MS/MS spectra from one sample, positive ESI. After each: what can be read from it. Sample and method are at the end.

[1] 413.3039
strong (>30%): 253.195 [C19H25+] 395.293 [C27H39O2+ loss of H2O] 271.205
medium (5-30%): 211.149 [C16H19+] 254.199 171.119 159.117 [C12H15+] 145.105 199.147 [C15H19+] 197.135 225.165 [C17H21+] 255.212 [C19H27+] 185.131 [C14H17+] 397.316 213.164 [C16H21+] 201.165 [C15H21+] 107.087 183.119
Interpretation: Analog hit: Varanic acid | CC(CCC(O)C(C)C(=O)O)C1CCC2C3C(O)CC4CC(O)CCC4(C)C3CC(O)C12C | [M+H-2H2O]+ | delta -18.0106 | -H2O. That gives C27H41O3+. The formula is firmer than the structure. RT = 340 s

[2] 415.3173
strong (>30%): 255.210 [C19H27+] 254.203 397.306 [C27H41O2+ loss of H2O] 253.199
medium (5-30%): 213.158 199.149 [C15H19+] 159.120 256.211 157.104 241.189 161.131 [C12H17+] 131.083 145.103 187.154 240.187 107.090 147.120 119.088
Interpretation: The ion is C27H43O3+. Likely class: Steroids and steroid derivatives. Estimated probability 0.94. RT = 378 s

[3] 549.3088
strong (>30%): 397.310 [C24H45O2S+] 415.321 [C24H47O3S+] 379.298 398.315
medium (5-30%): 380.302 251.183 416.318 253.195 [C19H25+] 145.105 [C8H17S+] 211.149 [C16H19+] 361.291 459.258 159.119 [C9H19S+] 213.163 [C16H21+] 297.221 225.167 [C14H25S+] 269.190 [C19H25O+] 147.117 [C11H15+]
Interpretation: Likely formula C27H48O9S ([M+H]+, ion C27H49O9S+). Estimated probability 0.94. RT = 254 s

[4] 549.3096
strong (>30%): 397.308 415.317
medium (5-30%): 398.314 416.329 379.301 [C24H43OS+] 253.197 225.164 251.183 433.332 [C24H49O4S+] 385.310 159.117 [C12H15+] 211.149 227.182 [C14H27S+] 157.104 [C9H17S+] 255.214 [C16H31S+] 145.100 [C11H13+] 199.149 [C15H19+] 213.165
Interpretation: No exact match. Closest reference: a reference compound, CC(CCCC(C)(O)COS(=O)(=O)O)C1CCC2C3C(O)CC4CC(O)CCC4(C)C3CC(O)C12C ([M+H]+ 533.3143), shifted by +15.9949 (+O). So [M+H]+ of C27H48O9S. The formula is firmer than the structure. RT = 255 s

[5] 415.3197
strong (>30%): 203.179 [C15H23+] 397.308 [C27H41O2+ loss of H2O] 187.150 [C14H19+] 213.161 209.151 [C13H21O2+] 255.210 [C19H27+] 201.165 [C15H21+] 161.134 147.121 159.117 [C12H15+]
medium (5-30%): 395.286 253.196 [C19H25+] 175.152 231.178 221.155 [C14H21O2+] 107.085 [C8H11+] 227.184 173.134 [C13H17+]
Interpretation: The ion is C27H43O3+. Estimated probability 0.99. RT = 317 s

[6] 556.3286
strong (>30%): 269.190 377.284 211.149 395.291 [C27H39O2+] 251.179 [C19H23+] 502.297 [C29H44NO4S+ loss of 3 H2O] 209.134 520.307 [C29H46NO5S+ loss of 2 H2O] 126.023 250.111 [C10H20NO4S+] 253.196 538.321 [C29H48NO6S+ loss of H2O] 378.288
medium (5-30%): 349.290 396.297 503.301 271.206 [C19H27O+] 521.315
Interpretation: The ion is C29H50NO7S+. Likely class: Steroids and steroid derivatives. Estimated probability 1.00. RT = 265 s

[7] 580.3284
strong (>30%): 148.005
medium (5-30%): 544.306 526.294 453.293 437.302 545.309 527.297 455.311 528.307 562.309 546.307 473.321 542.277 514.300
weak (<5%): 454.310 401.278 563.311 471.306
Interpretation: Likely formula C29H51NO7S ([M+Na]+, ion C29H51NNaO7S+). Likely class: Steroids and steroid derivatives. Estimated probability 0.87. RT = 275 s

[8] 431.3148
strong (>30%): 255.212 [C19H27+] 213.163 [C16H21+] 201.164 [C15H21+] 187.150 159.117 [C12H15+] 203.180 [C15H23+] 395.292 [C27H39O2+ loss of 2 H2O] 256.215 133.102 [C10H13+] 209.156
medium (5-30%): 397.310 135.119 131.086 [C10H11+] 145.103 173.131 [C13H17+] 219.175 [C15H23O+] 257.228 [C19H29+] 147.122
Interpretation: The ion is C27H43O4+. Estimated probability 0.99. RT = 322 s

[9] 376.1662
strong (>30%): 330.162 [C18H21FN3O2+ loss of CH2O2] 300.150 [C17H19FN3O+ loss of C2H4O3]
medium (5-30%): 344.139 [C18H19FN3O3+ loss of CH4O] 257.109 231.095 [C13H12FN2O+] 331.168 376.166 [precursor] 348.133 [C17H19FN3O4+ loss of C2H4] 285.129 [C18H18FO2+ loss of CH5N3O2] 314.159 315.177 302.128 359.164 302.160 301.162 239.116 [C15H15N2O+] 244.093
weak (<5%): 315.149 [C18H20FN2O2+ loss of CH3NO2]
Interpretation: Likely formula C19H22FN3O4 ([M+H]+, ion C19H23FN3O4+). Estimated probability 0.97. RT = 185 s.
Ranked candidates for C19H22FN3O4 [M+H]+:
- CC[N+]1([O-])CCN(c2cc3c(cc2F)c(=O)c(C(=O)O)cn3C2CC2)CC1 (38%)
- CC1CCc2c(N3CC[N+](C)([O-])CC3)c(F)cc3c(=O)c(C(=O)O)cn1c23 (in silico) (4%)
- not listed (58%)

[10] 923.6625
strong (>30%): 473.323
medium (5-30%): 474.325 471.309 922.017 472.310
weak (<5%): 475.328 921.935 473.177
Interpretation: The ion is C54H92NaO10+. Estimated probability 1.00. RT = 332 s

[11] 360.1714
strong (>30%): 316.181 [C18H23FN3O+ loss of CO2] 245.107 360.172 [precursor]
medium (5-30%): 204.070 314.157 203.062 [C11H8FN2O+] 317.183 246.114 231.092 342.163 [C19H21FN3O2+ loss of H2O] 286.097 [C15H13FN3O2+ loss of C4H10O] 204.041 257.106
weak (<5%): 285.128 [C18H18FO2+ loss of CH5N3O] 205.073 217.080 216.065 [C12H10NO3+] 288.150
Interpretation: [M+H]+ of C19H22FN3O3. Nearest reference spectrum Enrofloxacin, CCN1CCN(c2cc3c(cc2F)c(=O)c(C(=O)O)cn3C2CC2)CC1; the fit is partial, so an isomer is as likely. RT = 176 s

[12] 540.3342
strong (>30%): 255.210 [C19H27+] 213.165 504.312 [C29H46NO4S+ loss of 2 H2O] 126.023 [C2H8NO3S+] 250.109 379.299 253.196 241.196 201.164 [C15H21+] 159.118 [C12H15+] 227.178 [C17H23+] 248.095 [C10H18NO4S+] 187.150 [C11H23S+] 199.148 [C15H19+]
medium (5-30%): 145.103 505.310 254.201 185.132 [C14H17+]
Interpretation: The ion is C29H50NO6S+. Estimated probability 0.93. RT = 276 s

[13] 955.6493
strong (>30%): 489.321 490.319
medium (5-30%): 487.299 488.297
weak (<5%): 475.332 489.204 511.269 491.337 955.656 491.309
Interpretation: The ion is C54H92NaO12+. Estimated probability 1.00. RT = 305 s

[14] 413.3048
strong (>30%): 255.210 [C19H27+] 253.194 [C19H25+] 254.200 159.118 [C12H15+] 395.293 [C27H39O2+ loss of H2O] 213.163 [C16H21+] 145.102 [C11H13+] 187.149 [C14H19+] 201.164 [C15H21+]
medium (5-30%): 185.135 105.071 [C8H9+] 147.118 [C11H15+] 397.303 171.120 199.151 161.135 197.135 133.104
Interpretation: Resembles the [M+H-2H2O]+ spectrum of Varanic acid (CC(CCC(O)C(C)C(=O)O)C1CCC2C3C(O)CC4CC(O)CCC4(C)C3CC(O)C12C, m/z 431.3156); the precursor differs by -H2O. That gives C27H41O3+. The link is tentative. RT = 295 s

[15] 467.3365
strong (>30%): 395.292 [C27H39O2+ loss of H8O4] 253.195 [C19H25+] 283.242 255.210 [C19H27+] 211.148 [C16H19+]
medium (5-30%): 145.102 [C11H13+] 396.296 159.118 [C12H15+] 271.205 413.304 [C27H41O3+ loss of 3 H2O] 213.165 [C16H21+] 173.134 284.246 199.150 197.133 [C15H17+] 147.119 254.201 225.163 [C17H21+]
Interpretation: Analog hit: a known compound | CC(CCC(O)CCO)C1CCC2C3C(O)CC4CC(O)CCC4(C)C3CC(O)C12C | [M+H]+ | delta +27.9949 | +CO. Ion C27H47O6+, neutral C27H46O6. The scaffold is a hypothesis. RT = 265 s

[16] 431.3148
strong (>30%): 255.212 [C19H27+]
medium (5-30%): 203.182 201.167 395.295 [C27H39O2+ loss of 2 H2O] 256.215 187.150 147.117 [C11H15+] 159.118 173.135 213.164 [C16H21+] 397.310 161.134 133.104 101.061 [C5H9O2+] 209.157 135.117 [C10H15+] 175.149 [C13H19+] 285.256 [C21H33+]
Interpretation: The ion is C27H43O4+. Estimated probability 1.00. RT = 320 s

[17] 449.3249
strong (>30%): 395.294 [C27H39O2+ loss of 3 H2O] 283.243 [C21H31+] 253.193 255.207 159.120
medium (5-30%): 396.298 225.166 199.151 187.147 [C14H19+] 413.301 [C27H41O3+ loss of 2 H2O] 161.138 173.131 [C13H17+] 213.162 [C16H21+] 147.117 [C11H15+] 145.103 201.160 185.134 [C14H17+] 301.250 [C21H33O+]
Interpretation: The ion is C27H45O5+. Estimated probability 0.95. RT = 289 s.
Ranked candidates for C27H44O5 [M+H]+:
- CC(=CCCC(C)C1CCC2C3C(O)CC4CC(O)CCC4(C)C3CC(O)C12C)C(=O)O (10%)
- not listed (90%)

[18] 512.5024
strong (>30%): 256.263 [C16H34NO+] 283.264 [C18H35O2+] 512.505 [precursor]
medium (5-30%): 257.270 284.270 274.273 [C16H36NO2+] 256.206
weak (<5%): 285.272 256.176 302.315
Interpretation: The ion is C32H66NO3+. Estimated probability 0.94. RT = 452 s

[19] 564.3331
strong (>30%): 148.005 [C4H6NO3S+] 528.308
medium (5-30%): 439.316 [C27H44NaO3+] 529.309 440.318 546.318 149.998 403.297
weak (<5%): 147.975 562.275 149.002 [C6H6NaOS+] 457.338 272.092 480.346 166.015 507.276 97.103 437.196
Interpretation: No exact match. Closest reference: Taurodeoxycholic acid, CC(CCC(=O)NCCS(=O)(=O)O)C1CCC2C3CCC4CC(O)CCC4(C)C3CC(O)C12C ([M+Na]+ 522.2860), shifted by +42.0470 (+C3H6). Ion C29H51NNaO6S+, neutral C29H51NO6S. Treat the relationship as a lead only. RT = 322 s

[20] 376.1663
strong (>30%): 330.162 [C18H21FN3O2+ loss of CH2O2] 300.150 [C17H19FN3O+ loss of C2H4O3]
medium (5-30%): 344.139 [C18H19FN3O3+ loss of CH4O] 331.165 231.094 315.171 [C18H23N2O3+ loss of CFNO] 348.134 [C17H19FN3O4+ loss of C2H4] 376.166 [precursor] 257.109 314.165 [C18H21FN3O+ loss of CH2O3] 302.165 [C17H21FN3O+ loss of C2H2O3] 302.132 359.162 301.151 285.124 229.080 345.135
weak (<5%): 239.120 [C12H16FN2O2+]
Interpretation: Likely formula C19H22FN3O4 ([M+H]+, ion C19H23FN3O4+). Estimated probability 0.98. RT = 188 s.
Ranked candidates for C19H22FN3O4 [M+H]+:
- CC[N+]1([O-])CCN(c2cc3c(cc2F)c(=O)c(C(=O)O)cn3C2CC2)CC1 (38%)
- CC1CCc2c(N3CC[N+](C)([O-])CC3)c(F)cc3c(=O)c(C(=O)O)cn1c23 (in silico) (4%)
- not listed (58%)

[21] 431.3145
strong (>30%): 395.292 [C27H39O2+ loss of 2 H2O] 253.195 [C19H25+] 255.209 [C19H27+] 413.304 [C27H41O3+ loss of H2O] 145.104 213.166 171.119 159.117 [C12H15+] 396.295
medium (5-30%): 157.103 254.201 211.147 [C16H19+] 147.117 [C11H15+] 199.148 [C15H19+] 173.132 [C13H17+] 201.165 [C15H21+] 271.208 256.215
Interpretation: The ion is C27H43O4+. Estimated probability 0.99. RT = 302 s

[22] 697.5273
strong (>30%): 514.456 638.452 [C34H66NNaO6P+ loss of C3H9N] 515.459
medium (5-30%): 639.457 146.983 697.534 638.360 516.471 514.338 640.461 514.373 184.073 200.956
weak (<5%): 639.373 226.944 264.282 474.458 640.421
Interpretation: Likely formula C37H75N2O6P ([M+Na]+, ion C37H75N2NaO6P+). Estimated probability 0.97. RT = 475 s

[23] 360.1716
strong (>30%): 245.109 [C14H14FN2O+] 316.180 [C18H23FN3O+ loss of CO2] 360.170 [precursor]
medium (5-30%): 204.070 317.186 203.064 231.094 [C13H12FN2O+] 246.112 342.157 [C19H21FN3O2+ loss of H2O] 314.168 [C18H21FN3O+ loss of CH2O2] 205.075 257.108 285.124 [C16H17N2O3+ loss of C3H6FN]
weak (<5%): 189.045 315.176 232.101 314.131 189.082 [C11H10FN2+]
Interpretation: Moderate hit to Enrofloxacin, CCN1CCN(c2cc3c(cc2F)c(=O)c(C(=O)O)cn3C2CC2)CC1; C19H22FN3O3 as [M+H]+. The formula is firmer than the structure. RT = 175 s

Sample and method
Source given for the study: animalia
Mass spectrometer: maXis
Preparation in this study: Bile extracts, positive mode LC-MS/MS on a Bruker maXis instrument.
Method: positive mode LC-MS/MS, maXis
Material: bile
Project: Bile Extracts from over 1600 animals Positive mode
